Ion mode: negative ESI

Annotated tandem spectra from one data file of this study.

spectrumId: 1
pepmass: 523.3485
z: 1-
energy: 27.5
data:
- [55.0187, 23]
- [57.0344, 21]
- [59.0138, 575, "C2H3O2-"]
- [61.9884, 20]
- [71.0138, 410, "C3H3O2-"]
- [73.0294, 64, "C3H5O2-"]
- [83.0138, 41, "C4H3O2-"]
- [85.0295, 128, "C4H5O2-"]
- [87.0089, 20]
- [89.0244, 296, "C3H5O3-"]
- [95.0139, 27, "C5H3O2-"]
- [99.0087, 24, "C4H3O3-"]
- [101.0244, 282, "C4H5O3-"]
- [113.0245, 141, "C5H5O3-"]
- [119.0350, 124, "C4H7O4-"]
- [135.0455, 20]
- [143.0348, 33, "C6H7O4-"]
- [161.0247, 27, "C9H5O3-"]
- [161.0454, 60, "C6H9O5-"]
- [179.0562, 67, "C6H11O6-"]
- [361.2956, 264, "C20H41O5- (loss of C6H10O5)"]
- [523.3487, 999, "C26H51O10- precursor"]
Assignment: Likely formula C26H52O10 ([M-H]-, ion C26H51O10-). Estimated probability 0.97.

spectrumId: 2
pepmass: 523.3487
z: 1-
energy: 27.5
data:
- [55.0188, 25, "C3H3O-"]
- [57.0345, 28, "C3H5O-"]
- [59.0138, 294, "C2H3O2-"]
- [61.9883, 12]
- [71.0138, 246, "C3H3O2-"]
- [73.0294, 74, "C3H5O2-"]
- [83.0139, 38, "C4H3O2-"]
- [85.0295, 117, "C4H5O2-"]
- [87.0088, 17, "C3H3O3-"]
- [89.0244, 93, "C3H5O3-"]
- [95.0138, 23, "C5H3O2-"]
- [99.0088, 22, "C4H3O3-"]
- [101.0244, 173, "C4H5O3-"]
- [113.0245, 96, "C5H5O3-"]
- [119.0350, 31, "C4H7O4-"]
- [133.0293, 13, "C8H5O2-"]
- [159.0296, 12, "C6H7O5-"]
- [161.0246, 29, "C9H5O3-"]
- [161.0453, 30, "C6H9O5-"]
- [359.2806, 17, "C20H39O5- (loss of C6H12O5)"]
- [361.2957, 172, "C20H41O5- (loss of C6H10O5)"]
- [523.3486, 999, "C26H51O10- precursor"]
Assignment: The ion is C26H51O10-. Likely class: Fatty Acyls. Estimated probability 0.97.

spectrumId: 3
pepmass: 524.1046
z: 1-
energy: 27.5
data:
- [61.9883, 999]
- [133.0297, 23]
- [161.0245, 64, "C9H5O3-"]
Assignment: The ion is best explained as C22H22NO14-.

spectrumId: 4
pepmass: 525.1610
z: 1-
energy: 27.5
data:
- [59.0138, 56, "C2H3O2-"]
- [65.0032, 23]
- [71.0139, 24]
- [73.0295, 36]
- [89.0244, 24]
- [91.0189, 120]
- [96.9601, 231]
- [108.0216, 85]
- [123.0452, 352, "C7H7O2-"]
- [133.0296, 46, "C8H5O2-"]
- [133.0659, 20]
- [152.0116, 56]
- [161.0246, 156, "C9H5O3-"]
- [167.0349, 999, "C8H7O4-"]
- [363.1659, 53]
Assignment: Likely formula C24H30O13 ([M-H]-, ion C24H29O13-). Estimated probability 1.00.

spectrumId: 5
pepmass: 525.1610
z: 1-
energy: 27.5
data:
- [59.0138, 56, "C2H3O2-"]
- [65.0032, 23]
- [71.0139, 24]
- [73.0295, 36]
- [89.0244, 24]
- [91.0189, 120]
- [96.9601, 231]
- [108.0216, 85]
- [123.0452, 352, "C7H7O2-"]
- [133.0296, 46, "C8H5O2-"]
- [133.0659, 20]
- [152.0116, 56]
- [161.0246, 156, "C9H5O3-"]
- [167.0349, 999, "C8H7O4-"]
- [363.1659, 53]
Assignment: Likely formula C24H30O13 ([M-H]-, ion C24H29O13-). Estimated probability 1.00.

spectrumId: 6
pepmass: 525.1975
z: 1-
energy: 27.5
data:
- [59.0138, 71, "C2H3O2-"]
- [71.0138, 54, "C3H3O2-"]
- [89.0243, 36]
- [99.0452, 91, "C5H7O2-"]
- [101.0243, 40, "C4H5O3-"]
- [113.0246, 22]
- [133.0295, 260, "C8H5O2-"]
- [135.0452, 93, "C8H7O2-"]
- [161.0244, 999, "C9H5O3-"]
- [162.0282, 23]
- [179.0349, 43, "C9H7O4-"]
- [363.1657, 123, "C16H27O9- (loss of C9H6O3)"]
- [425.1454, 102, "C20H25O10- (loss of C5H8O2)"]
- [463.1971, 30]
- [465.2332, 26]
- [481.2099, 36]
- [507.1869, 44, "C25H31O11- (loss of H2O)"]
- [525.1981, 347, "C25H33O12- precursor"]
Assignment: Likely formula C25H34O12 ([M-H]-, ion C25H33O12-). Estimated probability 0.99.

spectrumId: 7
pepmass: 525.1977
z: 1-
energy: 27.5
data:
- [59.0138, 80, "C2H3O2-"]
- [71.0138, 48, "C3H3O2-"]
- [89.0244, 38]
- [99.0452, 104, "C5H7O2-"]
- [101.0243, 52, "C4H5O3-"]
- [113.0245, 24]
- [133.0296, 258, "C8H5O2-"]
- [135.0454, 105, "C8H7O2-"]
- [161.0245, 999, "C9H5O3-"]
- [162.0276, 23]
- [179.0350, 39]
- [363.1663, 127, "C16H27O9- (loss of C9H6O3)"]
- [425.1451, 97, "C20H25O10- (loss of C5H8O2)"]
- [463.1998, 35]
- [481.2081, 38]
- [507.1874, 45, "C25H31O11- (loss of H2O)"]
- [525.1989, 364, "C25H33O12- precursor"]
Assignment: Likely formula C25H34O12 ([M-H]-, ion C25H33O12-). Estimated probability 0.99.

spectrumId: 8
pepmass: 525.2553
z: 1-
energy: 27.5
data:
- [55.0187, 30]
- [57.0345, 27]
- [59.0138, 197, "C2H3O2-"]
- [71.0138, 279, "C3H3O2-"]
- [73.0295, 98, "C3H5O2-"]
- [83.0138, 48, "C4H3O2-"]
- [85.0295, 123, "C4H5O2-"]
- [89.0244, 86, "C3H5O3-"]
- [99.0088, 58, "C4H3O3-"]
- [101.0245, 271, "C4H5O3-"]
- [113.0246, 103, "C5H5O3-"]
- [133.0294, 50, "C8H5O2-"]
- [159.0301, 28]
- [161.0249, 98, "C9H5O3-"]
- [161.0455, 100, "C6H9O5-"]
- [162.0281, 40]
- [179.0353, 22]
- [333.1915, 154]
- [393.1086, 24]
- [465.2340, 999, "C21H37O11- (loss of C2H4O2)"]
- [466.2356, 64]
- [495.1774, 26]
Assignment: The ion is C23H41O13-. Estimated probability 1.00.
